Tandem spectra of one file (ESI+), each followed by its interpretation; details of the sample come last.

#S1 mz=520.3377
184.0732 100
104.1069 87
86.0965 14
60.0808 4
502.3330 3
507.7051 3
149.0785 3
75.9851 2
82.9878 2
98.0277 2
Level 3: LPC 18:2 | C26H50NO7P | [M+H]+. The chain is known only by its carbons and double bonds. Retention time: 6.8 min.
Peaks:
184.0732: C5H15NO4P+
104.1069: C5H14NO+
86.0965: C5H12N+

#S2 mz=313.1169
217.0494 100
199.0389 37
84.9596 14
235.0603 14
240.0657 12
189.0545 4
Formula C17H16N2O4 ([M+H]+), rings plus double bonds: 11. No structure assigned. Retention time: 6.5 min.
Peaks:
240.0657: C14H10NO3+ (loss of C3H7NO)
217.0494: C12H9O4+ (loss of C5H8N2)
199.0389: C12H7O3+

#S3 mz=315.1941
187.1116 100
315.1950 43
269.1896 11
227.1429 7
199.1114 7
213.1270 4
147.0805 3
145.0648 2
[M+H]+ of 1,4a-dimethyl-9-oxo-7-propan-2-yl-3,4,10,10a-tetrahydro-2H-phenanthrene-1-carboxylic acid (C20H26O3); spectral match. CC(C)c1ccc2c(c1)C(=O)CC1C(C)(C(=O)O)CCCC21C. Retention time: 6.9 min.
Peaks:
315.1950: C20H27O3+ precursor
269.1896: C19H25O+ (loss of CH2O2)
227.1429: C16H19O+ (loss of C4H8O2)
213.1270: C15H17O+
199.1114: C14H15O+
187.1116: C13H15O+
147.0805: C10H11O+
145.0648: C10H9O+

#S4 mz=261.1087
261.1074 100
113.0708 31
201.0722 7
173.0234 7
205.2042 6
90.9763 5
Unknown. Retention time: 6.5 min.

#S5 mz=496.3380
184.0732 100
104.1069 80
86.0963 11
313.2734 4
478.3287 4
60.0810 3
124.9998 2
lysophosphatidylcholine; LPC 16:0; C24H50NO7P; [M+H]+. Retention time: 7.0 min.
Peaks:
184.0732: C5H15NO4P+
104.1069: C5H14NO+
86.0963: C5H12N+

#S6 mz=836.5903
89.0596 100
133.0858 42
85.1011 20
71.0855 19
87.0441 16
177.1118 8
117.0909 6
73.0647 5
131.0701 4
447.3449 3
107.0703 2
C40H86NO16+; most likely C40H82O16 as [M+NH4]+. No structure assigned. Retention time: 7.1 min.
Possible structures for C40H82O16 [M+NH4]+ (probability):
CCCCCCCCCCOCCOCCOCCOCCOCCOCCOCCOCCOCCOCCOCCOCCOCCOCCOCCO: 0.48
something else: 0.52
Peaks:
177.1118: C8H17O4+
133.0858: C6H13O3+
117.0909: C6H13O2+
89.0596: C4H9O2+
87.0441: C4H7O2+
85.1011: C6H13+
73.0647: C4H9O+
71.0855: C5H11+

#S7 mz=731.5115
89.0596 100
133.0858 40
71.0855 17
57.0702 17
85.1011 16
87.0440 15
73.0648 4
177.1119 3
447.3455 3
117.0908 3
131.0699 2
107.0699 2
C36H75O14+; most likely C36H74O14 as [M+H]+. No structure assigned. Retention time: 7.2 min.
Possible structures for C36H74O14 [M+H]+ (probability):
CCCCCCCCCCOCCOCCOCCOCCOCCOCCOCCOCCOCCOCCOCCOCCOCCO: 0.48
something else: 0.52
Peaks:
133.0858: C6H13O3+
89.0596: C4H9O2+
87.0440: C4H7O2+
85.1011: C6H13+
71.0855: C5H11+
57.0702: C4H9+

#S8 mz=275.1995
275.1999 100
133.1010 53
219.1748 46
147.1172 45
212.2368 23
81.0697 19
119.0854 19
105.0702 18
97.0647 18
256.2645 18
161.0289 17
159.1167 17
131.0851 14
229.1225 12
Composition C18H27O2+; not identified further. Retention time: 6.9 min.
Peaks:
275.1999: C18H27O2+ precursor
219.1748: C15H23O+ (loss of C3H4O)
159.1167: C12H15+
147.1172: C11H15+
133.1010: C10H13+
131.0851: C10H11+
119.0854: C9H11+
105.0702: C8H9+
97.0647: C6H9O+
81.0697: C6H9+

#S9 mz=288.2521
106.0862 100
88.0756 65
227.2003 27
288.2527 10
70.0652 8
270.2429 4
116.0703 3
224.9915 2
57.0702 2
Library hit: Lauryl diethanolamide; C16H33NO3; [M+H]+; CCCCCCCCCCCC(=O)N(CCO)CCO. Chain, branch and double-bond positions are not determined. Retention time: 6.3 min.
Peaks:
288.2527: C16H34NO3+ precursor
270.2429: C16H32NO2+ (loss of H2O)
227.2003: C14H27O2+ (loss of C2H7NO)
106.0862: C4H12NO2+
88.0756: C4H10NO+
70.0652: C4H8N+

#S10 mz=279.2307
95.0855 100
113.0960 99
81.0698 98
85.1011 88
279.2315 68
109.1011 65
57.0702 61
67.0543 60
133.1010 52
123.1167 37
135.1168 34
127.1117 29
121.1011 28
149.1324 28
Composition C18H31O2+; not identified further. Retention time: 6.6 min.
Peaks:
279.2315: C18H31O2+ precursor
149.1324: C11H17+
135.1168: C10H15+
133.1010: C10H13+
127.1117: C8H15O+
123.1167: C9H15+
121.1011: C9H13+
113.0960: C7H13O+
109.1011: C8H13+
95.0855: C7H11+
85.1011: C6H13+
81.0698: C6H9+
67.0543: C5H7+
57.0702: C4H9+

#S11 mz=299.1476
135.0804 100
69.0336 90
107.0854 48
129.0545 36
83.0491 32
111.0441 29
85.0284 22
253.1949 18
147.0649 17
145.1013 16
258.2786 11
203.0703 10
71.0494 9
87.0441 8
C15H23O6+; most likely C15H22O6 as [M+H]+. No structure assigned. Retention time: 6.3 min.
Possible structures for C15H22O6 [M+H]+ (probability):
Cc1ccc(C2OCC(O)C(C(O)C(O)CO)O2)cc1C: 0.14
Cc1ccc(C2OC(CO)C(O)C(C(O)CO)O2)cc1C: 0.11
Cc1ccc(C2OCC(O)C(C(O)C(O)CO)O2)c(C)c1: 0.05
something else: 0.70
Peaks:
203.0703: C12H11O3+ (loss of C3H12O3)
147.0649: C6H11O4+
145.1013: C11H13+
135.0804: C9H11O+
129.0545: C6H9O3+
111.0441: C6H7O2+
107.0854: C8H11+
87.0441: C4H7O2+
85.0284: C4H5O2+
83.0491: C5H7O+
71.0494: C4H7O+
69.0336: C4H5O+

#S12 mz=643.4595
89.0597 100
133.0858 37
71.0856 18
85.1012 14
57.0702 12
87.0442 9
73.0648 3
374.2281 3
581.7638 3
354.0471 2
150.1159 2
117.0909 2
Composition C32H67O12+; not identified further. Retention time: 7.2 min.
Peaks:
133.0858: C6H13O3+
89.0597: C4H9O2+
87.0442: C4H7O2+
85.1012: C6H13+
71.0856: C5H11+
57.0702: C4H9+

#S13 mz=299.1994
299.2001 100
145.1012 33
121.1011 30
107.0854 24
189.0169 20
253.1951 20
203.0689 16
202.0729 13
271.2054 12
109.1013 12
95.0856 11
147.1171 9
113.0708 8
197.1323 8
Composition C20H27O2+; not identified further. Retention time: 7.1 min.
Possible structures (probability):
hydroxyretinoate, CC(C=CC1=C(C)C(O)CCC1(C)C)=CC=CC(C)=CC(=O)O as [M+H-H2O]+: 0.07
3,4-didehydroretinoic acid, CC(C=CC1=C(C)C=CCC1(C)C)=CC=CC(C)=CC(=O)O as [M+H]+: 0.05
something else: 0.88
Peaks:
299.2001: C20H27O2+ precursor
271.2054: C19H27O+ (loss of CO)
253.1951: C19H25+ (loss of CH2O2)
197.1323: C15H17+
147.1171: C11H15+
145.1012: C11H13+
121.1011: C9H13+
109.1013: C8H13+
107.0854: C8H11+
95.0856: C7H11+

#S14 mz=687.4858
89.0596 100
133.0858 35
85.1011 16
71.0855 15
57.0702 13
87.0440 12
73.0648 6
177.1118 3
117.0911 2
Composition C34H71O13+; not identified further. Likely class: Organooxygen compounds. Retention time: 7.2 min.
Peaks:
133.0858: C6H13O3+
89.0596: C4H9O2+
87.0440: C4H7O2+
85.1011: C6H13+
73.0648: C4H9O+
71.0855: C5H11+
57.0702: C4H9+

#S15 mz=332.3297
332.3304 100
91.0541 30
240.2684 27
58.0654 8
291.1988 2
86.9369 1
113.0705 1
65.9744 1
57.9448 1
[M]+ of C23H42N: Benzyl-dimethyl-tetradecylammonium, CCCCCCCCCCCCCC[N+](C)(C)Cc1ccccc1, or an isomer much like it. Likely class: Benzene and substituted derivatives. Retention time: 6.8 min.
Possible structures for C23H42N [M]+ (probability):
Benzyl-dimethyl-tetradecylammonium, CCCCCCCCCCCCCC[N+](C)(C)Cc1ccccc1: 0.95
something else: 0.05
Peaks:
332.3304: C23H42N+ precursor
240.2684: C16H34N+ (loss of C7H8)
91.0541: C7H7+
58.0654: C3H8N+

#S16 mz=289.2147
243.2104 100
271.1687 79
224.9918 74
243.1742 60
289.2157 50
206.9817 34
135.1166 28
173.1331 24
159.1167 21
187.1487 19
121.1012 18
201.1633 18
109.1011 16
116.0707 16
Composition C19H29O2+; not identified further. Retention time: 6.6 min.
Peaks:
289.2157: C19H29O2+ precursor
243.2104: C18H27+ (loss of CH2O2)
243.1742: C17H23O+ (loss of C2H6O)
201.1633: C15H21+ (loss of C4H8O2)
187.1487: C14H19+
173.1331: C13H17+
159.1167: C12H15+
135.1166: C10H15+
121.1012: C9H13+
109.1011: C8H13+

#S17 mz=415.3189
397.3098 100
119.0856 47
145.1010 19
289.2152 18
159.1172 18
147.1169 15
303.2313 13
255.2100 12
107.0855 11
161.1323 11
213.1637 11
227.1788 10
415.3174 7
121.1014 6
Composition C27H43O3+; not identified further. Retention time: 6.8 min.
Peaks:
415.3174: C27H43O3+ precursor
397.3098: C27H41O2+ (loss of H2O)
303.2313: C20H31O2+
289.2152: C19H29O2+
255.2100: C19H27+
227.1788: C17H23+
213.1637: C16H21+
161.1323: C12H17+
159.1172: C12H15+
147.1169: C11H15+
145.1010: C11H13+
121.1014: C9H13+
119.0856: C9H11+
107.0855: C8H11+

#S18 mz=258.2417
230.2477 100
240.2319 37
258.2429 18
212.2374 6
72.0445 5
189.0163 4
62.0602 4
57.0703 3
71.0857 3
C15H32NO2+; most likely C15H31NO2 as [M+H]+. No structure assigned. Retention time: 7.3 min.
Possible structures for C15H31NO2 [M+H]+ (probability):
CCCCCCCCCCCCN(C=O)CCO (in silico): 0.20
something else: 0.80
Peaks:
258.2429: C15H32NO2+ precursor
240.2319: C15H30NO+ (loss of H2O)
230.2477: C14H32NO+ (loss of CO)
212.2374: C14H30N+ (loss of CH2O2)
72.0445: C3H6NO+
62.0602: C2H8NO+

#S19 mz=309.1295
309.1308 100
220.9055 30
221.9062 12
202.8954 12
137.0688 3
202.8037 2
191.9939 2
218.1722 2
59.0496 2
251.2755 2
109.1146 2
No annotation. Retention time: 6.6 min.

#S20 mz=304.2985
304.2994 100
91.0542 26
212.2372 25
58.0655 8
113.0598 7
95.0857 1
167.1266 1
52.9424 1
Composition C21H38N+; not identified further. Retention time: 6.3 min.
Peaks:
304.2994: C21H38N+ precursor
212.2372: C14H30N+ (loss of C7H8)
91.0542: C7H7+
58.0655: C3H8N+

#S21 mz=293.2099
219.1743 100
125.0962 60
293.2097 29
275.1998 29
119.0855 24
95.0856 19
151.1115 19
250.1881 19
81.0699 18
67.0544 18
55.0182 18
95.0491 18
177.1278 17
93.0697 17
Composition C18H29O3+; not identified further. Retention time: 6.9 min.
Peaks:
293.2097: C18H29O3+ precursor
275.1998: C18H27O2+ (loss of H2O)
219.1743: C15H23O+ (loss of C3H6O2)
177.1278: C12H17O+
151.1115: C10H15O+
125.0962: C8H13O+
119.0855: C9H11+
95.0856: C7H11+
95.0491: C6H7O+
93.0697: C7H9+
81.0699: C6H9+
67.0544: C5H7+
55.0182: C3H3O+

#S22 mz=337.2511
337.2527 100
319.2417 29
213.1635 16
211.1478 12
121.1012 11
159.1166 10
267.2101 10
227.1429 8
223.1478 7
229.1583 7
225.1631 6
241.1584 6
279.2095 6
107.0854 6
Composition C24H33O+; not identified further. Retention time: 6.7 min.
Peaks:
337.2527: C24H33O+ precursor
319.2417: C24H31+ (loss of H2O)
279.2095: C21H27+ (loss of C3H6O)
267.2101: C20H27+ (loss of C4H6O)
241.1584: C17H21O+ (loss of C7H12)
229.1583: C16H21O+
227.1429: C16H19O+
225.1631: C17H21+
223.1478: C17H19+
213.1635: C16H21+
211.1478: C16H19+
159.1166: C12H15+
121.1012: C9H13+
107.0854: C8H11+

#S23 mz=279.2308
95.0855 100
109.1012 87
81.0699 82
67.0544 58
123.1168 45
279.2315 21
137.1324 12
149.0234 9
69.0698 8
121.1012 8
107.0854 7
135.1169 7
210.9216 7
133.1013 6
Composition C18H31O2+; not identified further. Retention time: 6.9 min.
Peaks:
279.2315: C18H31O2+ precursor
137.1324: C10H17+
135.1169: C10H15+
133.1013: C10H13+
123.1168: C9H15+
121.1012: C9H13+
109.1012: C8H13+
107.0854: C8H11+
95.0855: C7H11+
81.0699: C6H9+
69.0698: C5H9+
67.0544: C5H7+

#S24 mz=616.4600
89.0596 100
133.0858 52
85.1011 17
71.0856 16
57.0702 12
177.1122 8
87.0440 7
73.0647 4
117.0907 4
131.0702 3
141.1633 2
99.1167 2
C30H66NO11+; most likely C30H62O11 as [M+NH4]+. No structure assigned. Retention time: 7.2 min.
Possible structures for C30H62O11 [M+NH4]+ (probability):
CCCCCCCCCCOCCOCCOCCOCCOCCOCCOCCOCCOCCOCCO: 0.46
something else: 0.54
Peaks:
177.1122: C8H17O4+
133.0858: C6H13O3+
117.0907: C6H13O2+
89.0596: C4H9O2+
87.0440: C4H7O2+
85.1011: C6H13+
73.0647: C4H9O+
71.0856: C5H11+
57.0702: C4H9+

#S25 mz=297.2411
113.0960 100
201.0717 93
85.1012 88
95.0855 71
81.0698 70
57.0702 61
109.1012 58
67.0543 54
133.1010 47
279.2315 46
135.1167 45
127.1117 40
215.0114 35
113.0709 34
Composition C18H33O3+; not identified further. Retention time: 6.6 min.
Peaks:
279.2315: C18H31O2+ (loss of H2O)
135.1167: C10H15+
133.1010: C10H13+
127.1117: C8H15O+
113.0960: C7H13O+
109.1012: C8H13+
95.0855: C7H11+
85.1012: C6H13+
81.0698: C6H9+
67.0543: C5H7+
57.0702: C4H9+

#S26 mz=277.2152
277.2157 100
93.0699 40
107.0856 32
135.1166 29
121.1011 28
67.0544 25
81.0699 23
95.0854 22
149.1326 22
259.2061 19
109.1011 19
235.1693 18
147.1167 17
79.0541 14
Composition C18H29O2+; not identified further. Retention time: 6.3 min.
Peaks:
277.2157: C18H29O2+ precursor
259.2061: C18H27O+ (loss of H2O)
235.1693: C15H23O2+ (loss of C3H6)
149.1326: C11H17+
147.1167: C11H15+
135.1166: C10H15+
121.1011: C9H13+
109.1011: C8H13+
107.0856: C8H11+
95.0854: C7H11+
93.0699: C7H9+
81.0699: C6H9+
79.0541: C6H7+
67.0544: C5H7+

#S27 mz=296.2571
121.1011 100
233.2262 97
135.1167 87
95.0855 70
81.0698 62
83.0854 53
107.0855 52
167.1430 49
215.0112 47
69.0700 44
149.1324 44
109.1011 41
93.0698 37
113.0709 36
Composition C18H34NO2+; not identified further. Retention time: 7.2 min.
Peaks:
233.2262: C17H29+ (loss of CH5NO2)
167.1430: C11H19O+
149.1324: C11H17+
135.1167: C10H15+
121.1011: C9H13+
109.1011: C8H13+
107.0855: C8H11+
95.0855: C7H11+
93.0698: C7H9+
83.0854: C6H11+
81.0698: C6H9+
69.0700: C5H9+

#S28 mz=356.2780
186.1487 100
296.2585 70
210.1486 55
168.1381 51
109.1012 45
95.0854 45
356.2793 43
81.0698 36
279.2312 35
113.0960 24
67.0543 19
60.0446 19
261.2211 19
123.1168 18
Composition C20H38NO4+; not identified further. Retention time: 6.6 min.
Peaks:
356.2793: C20H38NO4+ precursor
296.2585: C18H34NO2+ (loss of C2H4O2)
279.2312: C18H31O2+ (loss of C2H7NO2)
261.2211: C18H29O+ (loss of C2H9NO3)
210.1486: C12H20NO2+
186.1487: C10H20NO2+
168.1381: C10H18NO+
123.1168: C9H15+
113.0960: C7H13O+
109.1012: C8H13+
95.0854: C7H11+
81.0698: C6H9+
67.0543: C5H7+
60.0446: C2H6NO+

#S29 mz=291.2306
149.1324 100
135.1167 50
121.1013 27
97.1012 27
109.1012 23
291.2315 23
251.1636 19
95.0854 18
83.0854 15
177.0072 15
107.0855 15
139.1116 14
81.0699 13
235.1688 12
Composition C19H31O2+; not identified further. Retention time: 6.3 min.
Peaks:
291.2315: C19H31O2+ precursor
235.1688: C15H23O2+ (loss of C4H8)
149.1324: C11H17+
139.1116: C9H15O+
135.1167: C10H15+
121.1013: C9H13+
109.1012: C8H13+
107.0855: C8H11+
97.1012: C7H13+
95.0854: C7H11+
83.0854: C6H11+
81.0699: C6H9+

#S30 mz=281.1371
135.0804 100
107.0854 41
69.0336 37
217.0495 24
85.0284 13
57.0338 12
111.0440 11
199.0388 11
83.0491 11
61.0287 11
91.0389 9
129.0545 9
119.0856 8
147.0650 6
Composition C15H21O5+; not identified further. Retention time: 6.2 min.
Peaks:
147.0650: C6H11O4+
135.0804: C9H11O+
129.0545: C6H9O3+
119.0856: C9H11+
111.0440: C6H7O2+
107.0854: C8H11+
91.0389: C3H7O3+
85.0284: C4H5O2+
83.0491: C5H7O+
69.0336: C4H5O+
61.0287: C2H5O2+
57.0338: C3H5O+

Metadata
Sample origin: Nasua nasua
Acquired on: Q Exactive
Method: LC-MS/MS, Q Exactive, DDA
Material: feces
Extract: 50% methanol
Data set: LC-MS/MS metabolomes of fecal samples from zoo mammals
